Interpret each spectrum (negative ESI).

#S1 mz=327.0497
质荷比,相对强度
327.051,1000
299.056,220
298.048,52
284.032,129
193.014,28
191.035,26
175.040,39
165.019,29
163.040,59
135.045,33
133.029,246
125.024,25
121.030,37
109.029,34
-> Likely formula C17H12O7 ([M-H]-, ion C17H11O7-). CE 27.5.
Peak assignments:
  109.029 C6H5O2-
  121.030 C7H5O2-
  125.024 C6H5O3-
  133.029 C8H5O2-
  163.040 C9H7O3-
  165.019 C8H5O4-
  175.040 C10H7O3-
  191.035 C10H7O4-
  193.014 C9H5O5-
  284.032 C15H8O6-•
  298.048 C16H10O6-•
  299.056 C16H11O6- (CO lost)
  327.051 precursor

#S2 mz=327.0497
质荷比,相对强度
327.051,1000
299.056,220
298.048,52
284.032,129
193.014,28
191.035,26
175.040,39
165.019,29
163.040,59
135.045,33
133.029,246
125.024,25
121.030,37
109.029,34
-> Likely formula C17H12O7 ([M-H]-, ion C17H11O7-). CE 27.5.
Peak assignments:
  109.029 C6H5O2-
  121.030 C7H5O2-
  125.024 C6H5O3-
  133.029 C8H5O2-
  163.040 C9H7O3-
  165.019 C8H5O4-
  175.040 C10H7O3-
  191.035 C10H7O4-
  193.014 C9H5O5-
  284.032 C15H8O6-•
  298.048 C16H10O6-•
  299.056 C16H11O6- (CO lost)
  327.051 precursor

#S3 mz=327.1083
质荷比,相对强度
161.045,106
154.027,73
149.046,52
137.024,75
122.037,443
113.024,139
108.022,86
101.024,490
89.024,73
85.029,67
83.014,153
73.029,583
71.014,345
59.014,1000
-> Likely formula C15H20O8 ([M-H]-, ion C15H19O8-). CE 27.5.
Peak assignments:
  59.014 C2H3O2-
  71.014 C3H3O2-
  73.029 C3H5O2-
  83.014 C4H3O2-
  85.029 C4H5O2-
  89.024 C3H5O3-
  101.024 C4H5O3-
  113.024 C5H5O3-
  122.037 C7H6O2-•
  137.024 C7H5O3-
  149.046 C5H9O5-
  161.045 C6H9O5-

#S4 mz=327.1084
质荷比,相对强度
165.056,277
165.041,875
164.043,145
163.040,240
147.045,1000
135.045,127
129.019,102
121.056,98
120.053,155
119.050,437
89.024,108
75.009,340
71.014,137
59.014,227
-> Likely formula C15H20O8 ([M-H]-, ion C15H19O8-). CE 27.5.
Peak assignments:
  59.014 C2H3O2-
  71.014 C3H3O2-
  75.009 C2H3O3-
  89.024 C3H5O3-
  119.050 C8H7O-
  129.019 C5H5O4-
  135.045 C8H7O2-
  147.045 C9H7O2-
  163.040 C9H7O3-
  165.041 C5H9O6-
  165.056 C9H9O3-

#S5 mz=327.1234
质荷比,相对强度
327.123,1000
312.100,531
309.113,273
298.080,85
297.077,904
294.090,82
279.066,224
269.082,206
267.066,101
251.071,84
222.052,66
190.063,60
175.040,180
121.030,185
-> Likely formula C19H20O5 ([M-H]-, ion C19H19O5-). CE 27.5.
Peak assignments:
  121.030 C7H5O2-
  175.040 C10H7O3-
  251.071 C16H11O3- (C3H8O2 lost)
  267.066 C16H11O4- (C3H8O lost)
  269.082 C16H13O4- (C3H6O lost)
  279.066 C17H11O4- (C2H8O lost)
  297.077 C17H13O5- (C2H6 lost)
  309.113 C19H17O4- (H2O lost)
  312.100 C18H16O5-•
  327.123 precursor

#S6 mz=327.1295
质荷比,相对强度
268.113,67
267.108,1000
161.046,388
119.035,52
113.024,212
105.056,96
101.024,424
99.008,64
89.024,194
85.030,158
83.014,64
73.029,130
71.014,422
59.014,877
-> The ion is C12H23O10-. CE 27.5.
Peak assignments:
  59.014 C2H3O2-
  71.014 C3H3O2-
  73.029 C3H5O2-
  83.014 C4H3O2-
  85.030 C4H5O2-
  89.024 C3H5O3-
  99.008 C4H3O3-
  101.024 C4H5O3-
  105.056 C4H9O3-
  113.024 C5H5O3-
  119.035 C4H7O4-
  161.046 C6H9O5-
  267.108 C10H19O8- (C2H4O2 lost)

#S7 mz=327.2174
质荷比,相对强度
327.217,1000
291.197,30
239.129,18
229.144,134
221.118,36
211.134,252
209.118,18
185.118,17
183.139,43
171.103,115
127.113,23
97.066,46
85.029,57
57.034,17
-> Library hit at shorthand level: FA 18:2;O3 | C18H32O5 | [M-H]-. CE 27.5.
Peak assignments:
  85.029 C4H5O2-
  97.066 C6H9O-
  127.113 C8H15O-
  171.103 C9H15O3-
  183.139 C11H19O2-
  185.118 C10H17O3-
  209.118 C12H17O3-
  211.134 C12H19O3-
  229.144 C12H21O4- (C6H10O lost)
  239.129 C13H19O4- (C5H12O lost)
  291.197 C18H27O3- (2 H2O lost)
  327.217 precursor

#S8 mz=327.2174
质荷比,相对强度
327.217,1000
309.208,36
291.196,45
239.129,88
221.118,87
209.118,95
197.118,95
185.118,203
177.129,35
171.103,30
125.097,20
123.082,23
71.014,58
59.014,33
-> Likely formula C18H32O5 ([M-H]-, ion C18H31O5-). CE 27.5.
Peak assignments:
  59.014 C2H3O2-
  71.014 C3H3O2-
  123.082 C8H11O-
  125.097 C8H13O-
  171.103 C9H15O3-
  177.129 C12H17O-
  185.118 C10H17O3-
  197.118 C11H17O3-
  209.118 C12H17O3-
  239.129 C13H19O4- (C5H12O lost)
  291.196 C18H27O3- (2 H2O lost)
  309.208 C18H29O4- (H2O lost)
  327.217 precursor

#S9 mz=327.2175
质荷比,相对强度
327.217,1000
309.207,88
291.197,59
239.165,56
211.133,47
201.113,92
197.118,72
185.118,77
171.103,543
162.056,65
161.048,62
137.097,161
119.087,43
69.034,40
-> Level 3: C18H32O5 | [M-H]- | FA 18:2;O3 or isomer. Class: fatty acid. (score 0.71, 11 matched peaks). CE 27.5.
Peak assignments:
  69.034 C4H5O-
  119.087 C9H11-
  137.097 C9H13O-
  171.103 C9H15O3-
  185.118 C10H17O3-
  201.113 C10H17O4-
  291.197 C18H27O3- (2 H2O lost)
  309.207 C18H29O4- (H2O lost)
  327.217 precursor

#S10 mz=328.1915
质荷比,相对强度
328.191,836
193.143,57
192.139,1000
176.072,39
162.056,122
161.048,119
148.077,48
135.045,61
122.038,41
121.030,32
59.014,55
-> Likely formula C20H27NO3 ([M-H]-, ion C20H26NO3-). CE 27.5.
Peak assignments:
  59.014 C2H3O2-
  135.045 C8H7O2-
  148.077 C9H10NO-
  161.048 C9H7NO2-•
  162.056 C9H8NO2-
  192.139 C12H18NO-
  328.191 precursor

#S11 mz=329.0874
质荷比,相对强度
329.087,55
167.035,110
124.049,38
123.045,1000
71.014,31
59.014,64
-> Likely formula C14H18O9 ([M-H]-, ion C14H17O9-). Class: Organooxygen compounds. CE 27.5.
Peak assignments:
  59.014 C2H3O2-
  123.045 C7H7O2-
  167.035 C8H7O4-
  329.087 precursor

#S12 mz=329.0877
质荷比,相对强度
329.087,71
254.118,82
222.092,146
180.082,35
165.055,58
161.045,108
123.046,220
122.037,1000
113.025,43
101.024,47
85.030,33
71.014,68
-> Likely formula C14H18O9 ([M-H]-, ion C14H17O9-). Class: Organooxygen compounds. CE 27.5.
Peak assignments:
  71.014 C3H3O2-
  101.024 C4H5O3-
  113.025 C5H5O3-
  122.037 C7H6O2-•
  123.046 C7H7O2-
  161.045 C6H9O5-
  165.055 C9H9O3-
  329.087 precursor

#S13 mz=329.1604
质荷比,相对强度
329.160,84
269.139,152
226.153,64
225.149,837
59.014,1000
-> The ion is C16H25O7-. CE 27.5.
Peak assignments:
  59.014 C2H3O2-
  225.149 C13H21O3-
  269.139 C14H21O5- (C2H4O2 lost)
  329.160 precursor

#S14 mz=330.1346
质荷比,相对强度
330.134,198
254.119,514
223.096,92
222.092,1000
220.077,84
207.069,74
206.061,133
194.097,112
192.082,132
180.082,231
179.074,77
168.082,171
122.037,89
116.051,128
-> Likely formula C18H21NO5 ([M-H]-, ion C18H20NO5-). CE 27.5.
Peak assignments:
  116.051 C8H6N-
  168.082 C12H10N-
  180.082 C13H10N-
  192.082 C14H10N-
  194.097 C14H12N-
  220.077 C15H10NO-
  222.092 C15H12NO-
  254.119 C16H16NO2- (C2H4O3 lost)
  330.134 precursor

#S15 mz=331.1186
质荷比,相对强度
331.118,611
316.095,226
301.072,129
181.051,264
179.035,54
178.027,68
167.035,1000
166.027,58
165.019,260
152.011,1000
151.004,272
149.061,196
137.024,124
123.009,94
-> Likely formula C18H20O6 ([M-H]-, ion C18H19O6-). CE 27.5.
Peak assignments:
  137.024 C7H5O3-
  149.061 C9H9O2-
  152.011 C7H4O4-•
  165.019 C8H5O4-
  167.035 C8H7O4-
  179.035 C9H7O4-
  181.051 C9H9O4-
  301.072 C16H13O6- (C2H6 lost)
  316.095 C17H16O6-•
  331.118 precursor
Chance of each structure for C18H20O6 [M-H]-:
  COC1=CC(=O)C(CCCc2ccc(O)c(OC)c2)=C(OC)C1=O (in silico) (0.07)
  COc1ccc(C2COc3c(O)c(O)cc(OC)c3C2)c(OC)c1 (0.07)
  COc1ccc(C2CCc3cc(O)c(OC)c(OC)c3O2)c(O)c1 (0.04)
  COc1ccc(C2COc3c(cc(O)c(OC)c3OC)C2)c(O)c1 (in silico) (0.03)
  something else (0.79)

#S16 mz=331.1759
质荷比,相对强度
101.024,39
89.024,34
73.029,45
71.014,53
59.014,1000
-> Likely formula C16H28O7 ([M-H]-, ion C16H27O7-). CE 27.5.
Peak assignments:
  59.014 C2H3O2-
  71.014 C3H3O2-
  73.029 C3H5O2-

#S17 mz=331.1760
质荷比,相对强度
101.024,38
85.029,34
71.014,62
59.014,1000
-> Likely formula C16H28O7 ([M-H]-, ion C16H27O7-). CE 27.5.
Peak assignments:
  59.014 C2H3O2-
  71.014 C3H3O2-

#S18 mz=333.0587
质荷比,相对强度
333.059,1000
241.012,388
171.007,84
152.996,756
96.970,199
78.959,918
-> Likely formula C9H19O11P ([M-H]-, ion C9H18O11P-). Class: Glycerophospholipids. CE 27.5.
Peak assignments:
  78.959 O3P-
  96.970 H2O4P-
  152.996 C3H6O5P-
  171.007 C3H8O6P-
  241.012 C6H10O8P- (C3H8O3 lost)
  333.059 precursor
Chance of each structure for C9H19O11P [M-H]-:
  Glycerylphosphoinositol, O=P(O)(OCC(O)CO)OC1C(O)C(O)C(O)C(O)C1O (0.49)
  O=P(O)(OCC(O)CO)OC1OC(CO)C(O)C(O)C1O (0.07)
  O=P(O)(OC(CO)CO)OC1C(O)C(O)C(O)C(O)C1O (in silico) (0.03)
  something else (0.41)

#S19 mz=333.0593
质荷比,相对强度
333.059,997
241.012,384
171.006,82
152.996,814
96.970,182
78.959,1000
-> Likely formula C9H19O11P ([M-H]-, ion C9H18O11P-). Class: Glycerophospholipids. CE 27.5.
Peak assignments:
  78.959 O3P-
  96.970 H2O4P-
  152.996 C3H6O5P-
  171.006 C3H8O6P-
  241.012 C6H10O8P- (C3H8O3 lost)
  333.059 precursor
Chance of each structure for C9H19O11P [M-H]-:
  Glycerylphosphoinositol, O=P(O)(OCC(O)CO)OC1C(O)C(O)C(O)C(O)C1O (0.49)
  O=P(O)(OCC(O)CO)OC1OC(CO)C(O)C(O)C1O (0.07)
  O=P(O)(OC(CO)CO)OC1C(O)C(O)C(O)C(O)C1O (in silico) (0.03)
  something else (0.41)

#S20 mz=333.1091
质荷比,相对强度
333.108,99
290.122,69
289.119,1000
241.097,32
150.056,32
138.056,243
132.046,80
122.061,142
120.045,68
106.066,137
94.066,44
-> Likely formula C16H18N2O6 ([M-H]-, ion C16H17N2O6-). CE 27.5.
Peak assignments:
  94.066 C6H8N-
  106.066 C7H8N-
  120.045 C7H6NO-
  122.061 C7H8NO-
  132.046 C8H6NO-
  138.056 C7H8NO2-
  289.119 C15H17N2O4- (CO2 lost)
  333.108 precursor

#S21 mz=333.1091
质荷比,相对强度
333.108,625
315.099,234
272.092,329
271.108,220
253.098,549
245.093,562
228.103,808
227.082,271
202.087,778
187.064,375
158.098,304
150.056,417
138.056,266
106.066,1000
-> Likely formula C16H18N2O6 ([M-H]-, ion C16H17N2O6-). CE 27.5.
Peak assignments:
  106.066 C7H8N-
  138.056 C7H8NO2-
  150.056 C8H8NO2-
  158.098 C11H12N-
  187.064 C11H9NO2-•
  202.087 C12H12NO2-
  228.103 C14H14NO2-
  245.093 C13H13N2O3- (C3H4O3 lost)
  253.098 C15H13N2O2- (CH4O4 lost)
  271.108 C15H15N2O3- (CH2O3 lost)
  272.092 C15H14NO4- (CH3NO2 lost)
  315.099 C16H15N2O5- (H2O lost)
  333.108 precursor

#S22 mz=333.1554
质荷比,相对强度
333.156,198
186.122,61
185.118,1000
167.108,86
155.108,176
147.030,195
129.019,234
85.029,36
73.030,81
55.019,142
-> The ion is best explained as C15H25O8-. CE 27.5.
Peak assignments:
  55.019 C3H3O-
  73.030 C3H5O2-
  129.019 C5H5O4-
  147.030 C5H7O5-
  155.108 C9H15O2-
  167.108 C10H15O2-
  185.118 C10H17O3-
  333.156 precursor

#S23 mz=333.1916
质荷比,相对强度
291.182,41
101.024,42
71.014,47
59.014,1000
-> Likely formula C16H30O7 ([M-H]-, ion C16H29O7-). CE 27.5.
Peak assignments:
  59.014 C2H3O2-
  71.014 C3H3O2-
  101.024 C4H5O3-
  291.182 C14H27O6- (C2H2O lost)

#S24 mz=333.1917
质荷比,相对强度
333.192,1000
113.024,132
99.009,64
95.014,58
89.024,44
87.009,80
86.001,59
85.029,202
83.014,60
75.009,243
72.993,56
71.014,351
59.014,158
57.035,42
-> Likely formula C16H30O7 ([M-H]-, ion C16H29O7-). CE 27.5.
Peak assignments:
  57.035 C3H5O-
  59.014 C2H3O2-
  71.014 C3H3O2-
  72.993 C2HO3-
  75.009 C2H3O3-
  83.014 C4H3O2-
  85.029 C4H5O2-
  87.009 C3H3O3-
  89.024 C3H5O3-
  95.014 C5H3O2-
  99.009 C4H3O3-
  113.024 C5H5O3-
  333.192 precursor

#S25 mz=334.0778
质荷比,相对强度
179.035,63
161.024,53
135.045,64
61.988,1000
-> Ion formula probably C12H16NO10-. CE 27.5.
Peak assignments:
  135.045 C8H7O2-
  161.024 C9H5O3-
  179.035 C9H7O4-

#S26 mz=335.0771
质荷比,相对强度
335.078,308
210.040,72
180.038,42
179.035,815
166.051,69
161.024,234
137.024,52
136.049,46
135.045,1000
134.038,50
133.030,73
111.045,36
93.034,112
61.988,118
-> The ion is C16H15O8-. Class: Cinnamic acids and derivatives. CE 27.5.
Peak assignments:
  93.034 C6H5O-
  133.030 C8H5O2-
  135.045 C8H7O2-
  137.024 C7H5O3-
  161.024 C9H5O3-
  179.035 C9H7O4-
  335.078 precursor

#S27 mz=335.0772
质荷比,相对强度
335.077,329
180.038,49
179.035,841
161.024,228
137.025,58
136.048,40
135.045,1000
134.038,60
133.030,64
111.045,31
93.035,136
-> Likely formula C16H16O8 ([M-H]-, ion C16H15O8-). Class: Cinnamic acids and derivatives. CE 27.5.
Peak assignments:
  93.035 C6H5O-
  133.030 C8H5O2-
  135.045 C8H7O2-
  137.025 C7H5O3-
  161.024 C9H5O3-
  179.035 C9H7O4-
  335.077 precursor
Chance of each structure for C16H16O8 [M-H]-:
  Dattelic acid, O=C(C=Cc1ccc(O)c(O)c1)OC1CC(C(=O)O)=CC(O)C1O (0.30)
  O=C(C=Cc1ccc(O)c(O)c1)OC12CC(O)C(O)C(C1)OC2=O (0.10)
  3-Caffeoylquinic acid lactone, O=C(C=Cc1ccc(O)c(O)c1)OC1CC2(O)CC(OC2=O)C1O (0.05)
  4-o-caffeoylshikimic acid, O=C(C=Cc1ccc(O)c(O)c1)OC1C(O)C=C(C(=O)O)CC1O (0.05)
  O=C(C=Cc1ccc(O)c(O)c1)OC1CC2(O)CC(O)C1OC2=O (0.04)
  something else (0.46)

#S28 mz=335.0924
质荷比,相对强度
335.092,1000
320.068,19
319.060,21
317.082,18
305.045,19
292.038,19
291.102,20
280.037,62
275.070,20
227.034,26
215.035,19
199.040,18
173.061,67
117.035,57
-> The ion is C20H15O5-. CE 27.5.
Peak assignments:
  117.035 C8H5O-
  173.061 C11H9O2-
  199.040 C12H7O3-
  215.035 C12H7O4-
  317.082 C20H13O4- (H2O lost)
  320.068 C19H12O5-•
  335.092 precursor

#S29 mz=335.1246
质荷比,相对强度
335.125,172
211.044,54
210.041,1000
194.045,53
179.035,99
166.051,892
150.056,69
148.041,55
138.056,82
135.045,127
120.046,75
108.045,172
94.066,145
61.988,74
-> The ion is C16H19N2O6-. CE 27.5.
Peak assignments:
  94.066 C6H8N-
  108.045 C6H6NO-
  120.046 C7H6NO-
  135.045 C8H7O2-
  138.056 C7H8NO2-
  148.041 C8H6NO2-
  150.056 C8H8NO2-
  166.051 C8H8NO3-
  179.035 C9H7O4-
  194.045 C9H8NO4-
  210.041 C9H8NO5-
  335.125 precursor

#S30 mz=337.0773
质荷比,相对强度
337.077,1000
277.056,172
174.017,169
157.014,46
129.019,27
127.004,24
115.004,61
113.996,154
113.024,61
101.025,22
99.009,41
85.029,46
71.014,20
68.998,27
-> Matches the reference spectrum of ascorbyl glucoside. Formula C12H18O11, ion [M-H]-, structure O=C1OC(C(O)CO)C(O)=C1OC1OC(CO)C(O)C(O)C1O. Regioisomers cannot be ruled out by MS2. CE 27.5.
Peak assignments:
  68.998 C3HO2-
  71.014 C3H3O2-
  85.029 C4H5O2-
  99.009 C4H3O3-
  101.025 C4H5O3-
  113.024 C5H5O3-
  113.996 C4H2O4-•
  115.004 C4H3O4-
  127.004 C5H3O4-
  129.019 C5H5O4-
  157.014 C6H5O5-
  174.017 C6H6O6-•
  277.056 C10H13O9- (C2H4O2 lost)
  337.077 precursor

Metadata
Study organism: Erythrina variegata
Mass spectrometer: Q Exactive
Project: Reference metabolome of Erythrina variegata, several tissues, redundant spectra removed
